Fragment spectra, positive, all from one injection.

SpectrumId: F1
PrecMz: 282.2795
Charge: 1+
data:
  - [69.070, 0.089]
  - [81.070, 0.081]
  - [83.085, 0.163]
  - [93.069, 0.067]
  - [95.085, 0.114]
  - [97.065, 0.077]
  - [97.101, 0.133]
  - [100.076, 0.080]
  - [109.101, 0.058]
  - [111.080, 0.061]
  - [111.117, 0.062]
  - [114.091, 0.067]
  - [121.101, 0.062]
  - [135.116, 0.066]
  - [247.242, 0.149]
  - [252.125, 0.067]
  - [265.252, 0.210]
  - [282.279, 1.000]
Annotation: [M+H]+ of C18H35NO. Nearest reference: FA 18:1 amide; the fit is partial. The chain is known only by its carbons and double bonds. Compound class: fatty acid amide. Elutes at 948 s.
Peaks:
  69.070: C5H9+
  81.070: C6H9+
  83.085: C6H11+
  93.069: C7H9+
  95.085: C7H11+
  97.101: C7H13+
  100.076: C5H10NO+
  109.101: C8H13+
  111.117: C8H15+
  114.091: C6H12NO+
  121.101: C9H13+
  135.116: C10H15+
  247.242: C18H31+ loss of H2O + NH3
  265.252: C18H33O+ loss of NH3
  282.279: C18H36NO+ precursor

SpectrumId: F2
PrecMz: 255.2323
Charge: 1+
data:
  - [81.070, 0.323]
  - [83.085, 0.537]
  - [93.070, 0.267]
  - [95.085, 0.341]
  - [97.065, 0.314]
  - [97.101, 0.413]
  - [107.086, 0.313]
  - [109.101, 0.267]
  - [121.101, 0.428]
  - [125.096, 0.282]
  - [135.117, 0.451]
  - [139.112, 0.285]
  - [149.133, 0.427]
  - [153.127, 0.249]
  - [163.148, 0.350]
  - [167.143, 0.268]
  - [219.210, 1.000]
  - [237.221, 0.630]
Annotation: The ion is C16H31O2+. Elutes at 948 s.
Peaks:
  81.070: C6H9+
  83.085: C6H11+
  93.070: C7H9+
  95.085: C7H11+
  97.065: C6H9O+
  97.101: C7H13+
  107.086: C8H11+
  109.101: C8H13+
  121.101: C9H13+
  125.096: C8H13O+
  135.117: C10H15+
  139.112: C9H15O+
  153.127: C10H17O+
  167.143: C11H19O+ loss of C5H12O
  219.210: C16H27+ loss of 2 H2O
  237.221: C16H29O+ loss of H2O

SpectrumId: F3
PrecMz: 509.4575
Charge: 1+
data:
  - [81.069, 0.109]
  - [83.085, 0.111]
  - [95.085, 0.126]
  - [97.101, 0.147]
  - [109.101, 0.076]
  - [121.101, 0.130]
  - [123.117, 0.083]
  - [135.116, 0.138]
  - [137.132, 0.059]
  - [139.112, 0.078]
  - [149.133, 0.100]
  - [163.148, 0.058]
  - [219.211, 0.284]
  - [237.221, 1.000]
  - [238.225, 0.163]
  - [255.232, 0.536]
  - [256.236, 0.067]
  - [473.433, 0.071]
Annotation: The ion is C32H61O4+. Elutes at 949 s.
Peaks:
  81.069: C6H9+
  83.085: C6H11+
  95.085: C7H11+
  97.101: C7H13+
  109.101: C8H13+
  121.101: C9H13+
  123.117: C9H15+
  135.116: C10H15+
  137.132: C10H17+
  139.112: C9H15O+
  149.133: C11H17+
  163.148: C12H19+
  219.211: C16H27+
  237.221: C16H29O+
  255.232: C16H31O2+

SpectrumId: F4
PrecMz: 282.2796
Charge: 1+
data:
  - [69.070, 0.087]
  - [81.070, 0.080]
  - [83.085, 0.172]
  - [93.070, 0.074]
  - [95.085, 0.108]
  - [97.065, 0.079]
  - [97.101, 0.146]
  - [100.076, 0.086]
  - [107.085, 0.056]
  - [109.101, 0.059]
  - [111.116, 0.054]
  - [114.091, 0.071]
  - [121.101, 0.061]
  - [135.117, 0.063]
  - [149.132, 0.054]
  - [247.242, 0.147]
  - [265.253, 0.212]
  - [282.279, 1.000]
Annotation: Lipid FA 18:1 amide (C18H35NO, [M+H]+), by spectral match. Double-bond position and branching are not determined. (fatty acid amide). Elutes at 950 s.
Peaks:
  81.070: C6H9+
  83.085: C6H11+
  93.070: C7H9+
  95.085: C7H11+
  97.065: C6H9O+
  97.101: C7H13+
  100.076: C5H10NO+
  107.085: C8H11+
  109.101: C8H13+
  111.116: C8H15+
  114.091: C6H12NO+
  121.101: C9H13+
  135.117: C10H15+
  149.132: C11H17+
  247.242: C18H31+ loss of H2O + NH3
  265.253: C18H33O+ loss of NH3
  282.279: C18H36NO+ precursor

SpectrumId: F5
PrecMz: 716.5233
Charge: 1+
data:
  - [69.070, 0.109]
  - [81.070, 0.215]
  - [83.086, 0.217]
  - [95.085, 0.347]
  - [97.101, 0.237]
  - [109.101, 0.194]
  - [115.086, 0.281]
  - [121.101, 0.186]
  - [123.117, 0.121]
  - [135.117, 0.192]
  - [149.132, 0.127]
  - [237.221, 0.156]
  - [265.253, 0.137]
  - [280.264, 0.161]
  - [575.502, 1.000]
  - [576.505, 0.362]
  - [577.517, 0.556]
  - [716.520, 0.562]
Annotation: Lipid: PE 34:2 (C39H74NO8P, [M+H]+). Sum composition; the individual chains are not resolved. Elutes at 953 s.
Peaks:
  69.070: C5H9+
  81.070: C6H9+
  83.086: C6H11+
  95.085: C7H11+
  97.101: C7H13+
  109.101: C8H13+
  121.101: C9H13+
  123.117: C9H15+
  135.117: C10H15+
  149.132: C11H17+
  237.221: C16H29O+
  265.253: C18H33O+
  280.264: C18H34NO+
  575.502: C37H67O4+
  577.517: C37H69O4+
  716.520: C39H75NO8P+ precursor

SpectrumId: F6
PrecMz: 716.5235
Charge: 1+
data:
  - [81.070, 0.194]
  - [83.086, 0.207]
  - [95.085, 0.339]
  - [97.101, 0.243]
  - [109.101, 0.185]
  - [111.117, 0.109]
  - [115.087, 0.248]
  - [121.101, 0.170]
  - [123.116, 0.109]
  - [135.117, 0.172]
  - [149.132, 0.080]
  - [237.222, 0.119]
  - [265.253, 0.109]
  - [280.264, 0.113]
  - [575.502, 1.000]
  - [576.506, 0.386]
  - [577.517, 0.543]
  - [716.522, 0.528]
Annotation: Level 3: PE 34:2 | C39H74NO8P | [M+H]+. Sum composition; the individual chains are not resolved. Elutes at 954 s.
Peaks:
  81.070: C6H9+
  83.086: C6H11+
  95.085: C7H11+
  97.101: C7H13+
  109.101: C8H13+
  111.117: C8H15+
  121.101: C9H13+
  123.116: C9H15+
  135.117: C10H15+
  149.132: C11H17+
  265.253: C18H33O+
  280.264: C18H34NO+
  575.502: C37H67O4+
  577.517: C37H69O4+
  716.522: C39H75NO8P+ precursor

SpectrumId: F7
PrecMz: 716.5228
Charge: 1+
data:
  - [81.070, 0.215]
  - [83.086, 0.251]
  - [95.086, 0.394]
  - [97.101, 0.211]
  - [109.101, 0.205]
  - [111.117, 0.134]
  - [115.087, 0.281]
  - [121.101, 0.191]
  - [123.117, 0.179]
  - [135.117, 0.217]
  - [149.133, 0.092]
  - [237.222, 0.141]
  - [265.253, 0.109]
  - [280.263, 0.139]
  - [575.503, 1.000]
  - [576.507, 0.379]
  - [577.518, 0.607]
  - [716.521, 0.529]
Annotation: PE 34:2, C39H74NO8P, [M+H]+; phosphatidylethanolamine by its class-specific fragments. Sum composition; the individual chains are not resolved. Elutes at 956 s.
Peaks:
  81.070: C6H9+
  83.086: C6H11+
  95.086: C7H11+
  97.101: C7H13+
  109.101: C8H13+
  111.117: C8H15+
  121.101: C9H13+
  123.117: C9H15+
  135.117: C10H15+
  149.133: C11H17+
  280.263: C18H34NO+
  575.503: C37H67O4+
  577.518: C37H69O4+
  716.521: C39H75NO8P+ precursor

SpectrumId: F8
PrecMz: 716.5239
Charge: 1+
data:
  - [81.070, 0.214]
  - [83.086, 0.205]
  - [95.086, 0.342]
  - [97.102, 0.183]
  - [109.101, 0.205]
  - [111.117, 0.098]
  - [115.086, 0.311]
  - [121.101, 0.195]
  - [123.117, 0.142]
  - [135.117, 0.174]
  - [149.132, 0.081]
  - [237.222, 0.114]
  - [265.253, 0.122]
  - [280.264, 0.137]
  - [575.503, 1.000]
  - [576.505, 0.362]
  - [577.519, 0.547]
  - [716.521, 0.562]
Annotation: [M+H]+ of PE 34:2, C39H74NO8P (rule-based lipid annotation). Elutes at 971 s.
Peaks:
  81.070: C6H9+
  83.086: C6H11+
  95.086: C7H11+
  97.102: C7H13+
  109.101: C8H13+
  111.117: C8H15+
  121.101: C9H13+
  123.117: C9H15+
  135.117: C10H15+
  149.132: C11H17+
  237.222: C16H29O+
  265.253: C18H33O+
  280.264: C18H34NO+
  575.503: C37H67O4+
  577.519: C37H69O4+
  716.521: C39H75NO8P+ precursor

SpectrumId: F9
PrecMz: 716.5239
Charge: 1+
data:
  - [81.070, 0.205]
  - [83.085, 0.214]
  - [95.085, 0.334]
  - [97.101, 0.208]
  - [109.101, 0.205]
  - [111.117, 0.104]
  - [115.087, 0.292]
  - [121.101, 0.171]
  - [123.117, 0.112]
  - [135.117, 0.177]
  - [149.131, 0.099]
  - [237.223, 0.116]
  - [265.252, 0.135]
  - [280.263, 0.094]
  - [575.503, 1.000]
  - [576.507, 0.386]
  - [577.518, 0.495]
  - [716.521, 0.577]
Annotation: Fragments are those of a phosphatidylethanolamine. Mass fits PE 34:2, C39H74NO8P, as [M+H]+. Sum composition; the individual chains are not resolved. Elutes at 972 s.
Peaks:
  81.070: C6H9+
  83.085: C6H11+
  95.085: C7H11+
  97.101: C7H13+
  109.101: C8H13+
  111.117: C8H15+
  121.101: C9H13+
  123.117: C9H15+
  135.117: C10H15+
  265.252: C18H33O+
  280.263: C18H34NO+
  575.503: C37H67O4+
  577.518: C37H69O4+
  716.521: C39H75NO8P+ precursor

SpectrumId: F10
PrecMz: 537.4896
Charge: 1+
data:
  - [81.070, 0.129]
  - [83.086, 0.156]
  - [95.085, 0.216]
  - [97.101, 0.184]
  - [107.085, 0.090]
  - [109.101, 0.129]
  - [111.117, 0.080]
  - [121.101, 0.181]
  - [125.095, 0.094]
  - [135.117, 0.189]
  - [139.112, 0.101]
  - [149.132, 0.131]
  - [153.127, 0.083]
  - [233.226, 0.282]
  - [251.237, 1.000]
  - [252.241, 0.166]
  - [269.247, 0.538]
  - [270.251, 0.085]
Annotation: The ion is C34H65O4+. Likely class: Fatty Acyls. Elutes at 980 s.
Peaks:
  81.070: C6H9+
  83.086: C6H11+
  95.085: C7H11+
  97.101: C7H13+
  107.085: C8H11+
  109.101: C8H13+
  111.117: C8H15+
  121.101: C9H13+
  125.095: C8H13O+
  135.117: C10H15+
  139.112: C9H15O+
  149.132: C11H17+
  153.127: C10H17O+
  233.226: C17H29+
  251.237: C17H31O+
  269.247: C17H33O2+

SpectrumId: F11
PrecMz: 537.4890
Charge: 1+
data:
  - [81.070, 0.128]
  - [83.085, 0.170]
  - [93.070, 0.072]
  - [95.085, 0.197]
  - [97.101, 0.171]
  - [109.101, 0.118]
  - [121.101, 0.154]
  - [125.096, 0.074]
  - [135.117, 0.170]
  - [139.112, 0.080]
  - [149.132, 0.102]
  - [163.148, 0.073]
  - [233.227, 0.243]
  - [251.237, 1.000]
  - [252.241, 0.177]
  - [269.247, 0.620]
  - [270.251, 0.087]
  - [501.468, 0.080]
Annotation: The ion is C34H65O4+. Likely class: Fatty Acyls. Elutes at 981 s.
Peaks:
  81.070: C6H9+
  83.085: C6H11+
  93.070: C7H9+
  95.085: C7H11+
  97.101: C7H13+
  109.101: C8H13+
  121.101: C9H13+
  125.096: C8H13O+
  135.117: C10H15+
  139.112: C9H15O+
  149.132: C11H17+
  163.148: C12H19+
  233.227: C17H29+
  251.237: C17H31O+
  269.247: C17H33O2+
  501.468: C34H61O2+ loss of 2 H2O

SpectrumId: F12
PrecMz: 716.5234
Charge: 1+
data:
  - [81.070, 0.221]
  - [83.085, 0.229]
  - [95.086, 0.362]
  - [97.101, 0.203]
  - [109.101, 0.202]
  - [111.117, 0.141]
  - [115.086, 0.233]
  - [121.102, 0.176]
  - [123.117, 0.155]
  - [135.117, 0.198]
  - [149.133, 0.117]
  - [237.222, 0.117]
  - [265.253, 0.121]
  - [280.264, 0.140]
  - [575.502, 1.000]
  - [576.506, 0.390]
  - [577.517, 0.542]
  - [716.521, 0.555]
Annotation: [M+H]+ of PE 34:2, C39H74NO8P (rule-based lipid annotation). Sum composition; the individual chains are not resolved. Elutes at 986 s.
Peaks:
  81.070: C6H9+
  83.085: C6H11+
  95.086: C7H11+
  97.101: C7H13+
  109.101: C8H13+
  111.117: C8H15+
  121.102: C9H13+
  123.117: C9H15+
  135.117: C10H15+
  149.133: C11H17+
  237.222: C16H29O+
  265.253: C18H33O+
  280.264: C18H34NO+
  575.502: C37H67O4+
  577.517: C37H69O4+
  716.521: C39H75NO8P+ precursor

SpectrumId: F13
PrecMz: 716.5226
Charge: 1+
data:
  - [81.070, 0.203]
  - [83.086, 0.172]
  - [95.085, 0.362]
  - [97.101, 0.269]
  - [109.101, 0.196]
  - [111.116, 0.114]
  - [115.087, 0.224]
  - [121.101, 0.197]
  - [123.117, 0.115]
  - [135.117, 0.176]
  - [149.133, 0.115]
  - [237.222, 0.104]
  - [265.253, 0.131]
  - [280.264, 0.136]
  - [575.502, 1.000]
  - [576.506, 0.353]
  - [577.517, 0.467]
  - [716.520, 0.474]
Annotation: Fragments are those of a phosphatidylethanolamine. Mass fits PE 34:2, C39H74NO8P, as [M+H]+. Elutes at 988 s.
Peaks:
  81.070: C6H9+
  83.086: C6H11+
  95.085: C7H11+
  97.101: C7H13+
  109.101: C8H13+
  111.116: C8H15+
  121.101: C9H13+
  123.117: C9H15+
  135.117: C10H15+
  149.133: C11H17+
  237.222: C16H29O+
  265.253: C18H33O+
  280.264: C18H34NO+
  575.502: C37H67O4+
  577.517: C37H69O4+
  716.520: C39H75NO8P+ precursor

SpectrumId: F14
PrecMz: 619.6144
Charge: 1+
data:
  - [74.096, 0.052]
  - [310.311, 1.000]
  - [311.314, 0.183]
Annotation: The ion is C40H79N2O2+. Elutes at 993 s.
Peaks:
  74.096: C4H12N+
  310.311: C20H40NO+

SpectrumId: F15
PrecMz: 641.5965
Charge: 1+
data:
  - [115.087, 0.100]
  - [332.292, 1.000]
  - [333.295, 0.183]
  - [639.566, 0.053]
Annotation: The ion is C40H78N2NaO2+. Another ion of the same compound would help confirm this. Elutes at 993 s.
Peaks:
  115.087: C5H11N2O+
  332.292: C20H39NNaO+

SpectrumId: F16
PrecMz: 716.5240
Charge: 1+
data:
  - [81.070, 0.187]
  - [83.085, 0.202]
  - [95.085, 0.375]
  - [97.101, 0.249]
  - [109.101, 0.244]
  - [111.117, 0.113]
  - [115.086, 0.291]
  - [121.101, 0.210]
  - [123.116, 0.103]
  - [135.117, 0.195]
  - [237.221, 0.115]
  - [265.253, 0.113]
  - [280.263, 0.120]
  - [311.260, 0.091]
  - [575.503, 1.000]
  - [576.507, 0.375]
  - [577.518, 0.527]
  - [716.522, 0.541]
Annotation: phosphatidylethanolamine; PE 34:2; C39H74NO8P; [M+H]+. Elutes at 1004 s.
Peaks:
  81.070: C6H9+
  83.085: C6H11+
  95.085: C7H11+
  97.101: C7H13+
  109.101: C8H13+
  111.117: C8H15+
  121.101: C9H13+
  123.116: C9H15+
  135.117: C10H15+
  237.221: C16H29O+
  265.253: C18H33O+
  280.263: C18H34NO+
  575.503: C37H67O4+
  577.518: C37H69O4+
  716.522: C39H75NO8P+ precursor

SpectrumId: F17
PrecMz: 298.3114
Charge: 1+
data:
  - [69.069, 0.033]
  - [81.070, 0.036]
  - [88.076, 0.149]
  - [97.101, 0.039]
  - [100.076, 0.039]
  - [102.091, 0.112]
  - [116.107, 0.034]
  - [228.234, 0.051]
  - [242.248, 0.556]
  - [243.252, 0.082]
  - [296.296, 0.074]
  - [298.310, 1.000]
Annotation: C19H40NO+; most likely C19H39NO as [M+H]+. No structure assigned. Likely class: Fatty Acyls. Elutes at 1005 s.
Peaks:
  69.069: C5H9+
  81.070: C6H9+
  88.076: C4H10NO+
  97.101: C7H13+
  100.076: C5H10NO+
  102.091: C5H12NO+
  116.107: C6H14NO+
  242.248: C15H32NO+ loss of C4H8
  298.310: C19H40NO+ precursor

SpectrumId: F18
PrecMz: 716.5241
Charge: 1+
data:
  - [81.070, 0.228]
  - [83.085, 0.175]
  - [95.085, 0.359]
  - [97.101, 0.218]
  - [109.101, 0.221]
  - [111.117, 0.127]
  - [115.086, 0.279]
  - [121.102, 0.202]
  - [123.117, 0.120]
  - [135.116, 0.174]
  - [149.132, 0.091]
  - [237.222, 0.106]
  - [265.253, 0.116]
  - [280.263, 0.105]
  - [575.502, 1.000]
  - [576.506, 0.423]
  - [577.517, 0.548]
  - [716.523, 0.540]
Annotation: Fragments are those of a phosphatidylethanolamine. Mass fits PE 34:2, C39H74NO8P, as [M+H]+. Only the total of carbons and double bonds is known. Elutes at 1006 s.
Peaks:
  81.070: C6H9+
  83.085: C6H11+
  95.085: C7H11+
  97.101: C7H13+
  109.101: C8H13+
  111.117: C8H15+
  121.102: C9H13+
  123.117: C9H15+
  135.116: C10H15+
  149.132: C11H17+
  237.222: C16H29O+
  265.253: C18H33O+
  280.263: C18H34NO+
  575.502: C37H67O4+
  577.517: C37H69O4+
  716.523: C39H75NO8P+ precursor

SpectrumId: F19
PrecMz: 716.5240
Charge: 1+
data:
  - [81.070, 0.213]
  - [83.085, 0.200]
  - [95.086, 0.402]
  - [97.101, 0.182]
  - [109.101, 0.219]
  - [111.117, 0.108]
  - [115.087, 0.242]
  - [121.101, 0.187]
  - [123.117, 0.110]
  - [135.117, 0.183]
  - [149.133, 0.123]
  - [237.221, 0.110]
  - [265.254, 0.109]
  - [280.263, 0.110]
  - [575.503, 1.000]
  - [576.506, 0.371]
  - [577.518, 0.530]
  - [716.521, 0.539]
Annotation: [M+H]+ of PE 34:2, C39H74NO8P (rule-based lipid annotation). Only the total of carbons and double bonds is known. Elutes at 1007 s.
Peaks:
  81.070: C6H9+
  83.085: C6H11+
  95.086: C7H11+
  97.101: C7H13+
  109.101: C8H13+
  111.117: C8H15+
  121.101: C9H13+
  123.117: C9H15+
  135.117: C10H15+
  149.133: C11H17+
  237.221: C16H29O+
  280.263: C18H34NO+
  575.503: C37H67O4+
  577.518: C37H69O4+
  716.521: C39H75NO8P+ precursor

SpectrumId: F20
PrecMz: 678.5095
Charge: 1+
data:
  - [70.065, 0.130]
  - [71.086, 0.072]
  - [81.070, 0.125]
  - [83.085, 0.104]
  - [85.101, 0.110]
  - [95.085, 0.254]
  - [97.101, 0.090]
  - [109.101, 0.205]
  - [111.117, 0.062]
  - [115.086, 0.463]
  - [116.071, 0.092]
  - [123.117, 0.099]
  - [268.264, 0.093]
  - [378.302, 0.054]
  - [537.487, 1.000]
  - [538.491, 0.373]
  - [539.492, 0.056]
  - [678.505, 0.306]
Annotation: Fragments are those of a phosphatidylethanolamine. Mass fits PE 31:0, C36H72NO8P, as [M+H]+. Only the total of carbons and double bonds is known. Elutes at 1007 s.
Peaks:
  70.065: C4H8N+
  71.086: C5H11+
  81.070: C6H9+
  83.085: C6H11+
  85.101: C6H13+
  95.085: C7H11+
  97.101: C7H13+
  109.101: C8H13+
  111.117: C8H15+
  116.071: C5H10NO2+
  123.117: C9H15+
  268.264: C17H34NO+
  537.487: C34H65O4+
  678.505: C36H73NO8P+ precursor

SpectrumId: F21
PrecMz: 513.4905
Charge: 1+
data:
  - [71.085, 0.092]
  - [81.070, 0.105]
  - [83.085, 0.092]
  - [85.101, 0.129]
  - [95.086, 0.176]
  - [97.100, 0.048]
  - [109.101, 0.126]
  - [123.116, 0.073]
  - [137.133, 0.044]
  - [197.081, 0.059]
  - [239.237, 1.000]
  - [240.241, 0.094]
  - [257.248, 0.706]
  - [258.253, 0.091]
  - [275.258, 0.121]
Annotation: The ion is C32H65O4+. Likely class: Fatty Acyls. Elutes at 1011 s.
Peaks:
  71.085: C5H11+
  81.070: C6H9+
  83.085: C6H11+
  85.101: C6H13+
  95.086: C7H11+
  97.100: C7H13+
  109.101: C8H13+
  123.116: C9H15+
  137.133: C10H17+
  239.237: C16H31O+
  257.248: C16H33O2+
  275.258: C16H35O3+

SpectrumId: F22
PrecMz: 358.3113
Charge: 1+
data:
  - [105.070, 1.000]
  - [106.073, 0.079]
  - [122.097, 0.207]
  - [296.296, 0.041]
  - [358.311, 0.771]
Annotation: C24H40NO+; most likely C24H39NO as [M+H]+. No structure assigned. Elutes at 1013 s.
Peaks:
  105.070: C8H9+
  122.097: C8H12N+
  358.311: C24H40NO+ precursor

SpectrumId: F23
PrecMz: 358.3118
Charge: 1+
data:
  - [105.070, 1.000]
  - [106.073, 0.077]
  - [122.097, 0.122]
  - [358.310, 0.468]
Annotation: C24H40NO+; most likely C24H39NO as [M+H]+. No structure assigned. Elutes at 1014 s.
Peaks:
  105.070: C8H9+
  122.097: C8H12N+
  358.310: C24H40NO+ precursor

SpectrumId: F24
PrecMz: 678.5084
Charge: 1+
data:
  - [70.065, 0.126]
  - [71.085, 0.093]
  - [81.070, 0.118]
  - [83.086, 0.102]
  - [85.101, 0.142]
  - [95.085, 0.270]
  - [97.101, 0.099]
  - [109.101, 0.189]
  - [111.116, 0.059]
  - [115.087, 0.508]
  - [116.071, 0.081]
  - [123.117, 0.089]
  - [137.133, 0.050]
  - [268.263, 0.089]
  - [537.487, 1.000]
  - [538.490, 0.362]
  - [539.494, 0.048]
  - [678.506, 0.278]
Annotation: [M+H]+ of PE 31:0, C36H72NO8P (rule-based lipid annotation). Only the total of carbons and double bonds is known. Elutes at 1014 s.
Peaks:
  70.065: C4H8N+
  71.085: C5H11+
  81.070: C6H9+
  83.086: C6H11+
  85.101: C6H13+
  95.085: C7H11+
  97.101: C7H13+
  109.101: C8H13+
  111.116: C8H15+
  116.071: C5H10NO2+
  123.117: C9H15+
  137.133: C10H17+
  268.263: C17H34NO+
  537.487: C34H65O4+
  678.506: C36H73NO8P+ precursor

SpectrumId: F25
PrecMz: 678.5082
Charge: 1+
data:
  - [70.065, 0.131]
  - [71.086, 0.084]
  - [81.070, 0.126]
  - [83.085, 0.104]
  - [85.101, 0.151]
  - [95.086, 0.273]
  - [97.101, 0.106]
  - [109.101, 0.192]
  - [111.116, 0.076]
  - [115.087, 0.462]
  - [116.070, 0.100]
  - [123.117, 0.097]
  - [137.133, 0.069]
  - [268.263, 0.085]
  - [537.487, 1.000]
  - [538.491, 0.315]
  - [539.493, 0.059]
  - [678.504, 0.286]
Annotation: PE 31:0, C36H72NO8P, [M+H]+; phosphatidylethanolamine by its class-specific fragments. Elutes at 1015 s.
Peaks:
  70.065: C4H8N+
  71.086: C5H11+
  81.070: C6H9+
  83.085: C6H11+
  85.101: C6H13+
  95.086: C7H11+
  97.101: C7H13+
  109.101: C8H13+
  111.116: C8H15+
  116.070: C5H10NO2+
  123.117: C9H15+
  137.133: C10H17+
  268.263: C17H34NO+
  537.487: C34H65O4+
  678.504: C36H73NO8P+ precursor

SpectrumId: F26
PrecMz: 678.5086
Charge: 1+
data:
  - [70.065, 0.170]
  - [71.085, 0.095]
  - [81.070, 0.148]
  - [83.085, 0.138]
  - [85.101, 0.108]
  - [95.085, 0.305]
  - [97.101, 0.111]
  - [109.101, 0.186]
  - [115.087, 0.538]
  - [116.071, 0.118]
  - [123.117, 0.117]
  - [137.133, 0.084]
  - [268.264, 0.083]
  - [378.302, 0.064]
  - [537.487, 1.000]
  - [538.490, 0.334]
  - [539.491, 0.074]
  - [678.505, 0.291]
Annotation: phosphatidylethanolamine; PE 31:0; C36H72NO8P; [M+H]+. Sum composition; the individual chains are not resolved. Elutes at 1017 s.
Peaks:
  70.065: C4H8N+
  71.085: C5H11+
  81.070: C6H9+
  83.085: C6H11+
  85.101: C6H13+
  95.085: C7H11+
  97.101: C7H13+
  109.101: C8H13+
  116.071: C5H10NO2+
  123.117: C9H15+
  137.133: C10H17+
  268.264: C17H34NO+
  537.487: C34H65O4+
  678.505: C36H73NO8P+ precursor

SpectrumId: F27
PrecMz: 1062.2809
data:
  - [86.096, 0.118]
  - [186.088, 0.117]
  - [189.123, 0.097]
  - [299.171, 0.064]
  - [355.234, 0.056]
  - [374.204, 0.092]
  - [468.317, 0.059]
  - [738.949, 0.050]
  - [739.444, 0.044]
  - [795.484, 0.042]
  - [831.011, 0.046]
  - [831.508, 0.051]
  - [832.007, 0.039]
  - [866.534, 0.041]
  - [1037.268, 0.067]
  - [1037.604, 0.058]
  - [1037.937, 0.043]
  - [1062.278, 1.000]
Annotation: No confident match or formula. Elutes at 1018 s.

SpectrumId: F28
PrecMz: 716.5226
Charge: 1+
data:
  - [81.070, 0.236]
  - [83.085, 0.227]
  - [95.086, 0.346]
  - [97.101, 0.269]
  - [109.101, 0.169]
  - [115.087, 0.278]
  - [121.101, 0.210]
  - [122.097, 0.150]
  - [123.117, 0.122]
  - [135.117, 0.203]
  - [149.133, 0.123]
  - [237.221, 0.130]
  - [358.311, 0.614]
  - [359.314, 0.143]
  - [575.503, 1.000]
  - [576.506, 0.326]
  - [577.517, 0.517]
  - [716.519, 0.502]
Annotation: Fragments are those of a phosphatidylethanolamine. Mass fits PE 34:2, C39H74NO8P, as [M+H]+. Elutes at 1019 s.
Peaks:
  81.070: C6H9+
  83.085: C6H11+
  95.086: C7H11+
  97.101: C7H13+
  109.101: C8H13+
  121.101: C9H13+
  122.097: C8H12N+
  123.117: C9H15+
  135.117: C10H15+
  149.133: C11H17+
  237.221: C16H29O+
  358.311: C24H40NO+
  575.503: C37H67O4+
  577.517: C37H69O4+
  716.519: C39H75NO8P+ precursor

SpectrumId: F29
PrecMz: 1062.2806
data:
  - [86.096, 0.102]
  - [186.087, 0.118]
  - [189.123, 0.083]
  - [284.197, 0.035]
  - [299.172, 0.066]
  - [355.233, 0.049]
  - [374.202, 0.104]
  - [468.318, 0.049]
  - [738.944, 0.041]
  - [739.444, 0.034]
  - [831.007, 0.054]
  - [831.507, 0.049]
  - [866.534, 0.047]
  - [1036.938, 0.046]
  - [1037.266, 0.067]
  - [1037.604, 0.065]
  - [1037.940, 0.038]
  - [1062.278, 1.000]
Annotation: Unassigned. Elutes at 1020 s.

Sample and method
Species: Vibrio coralliilyticus
MS platform: impact II
This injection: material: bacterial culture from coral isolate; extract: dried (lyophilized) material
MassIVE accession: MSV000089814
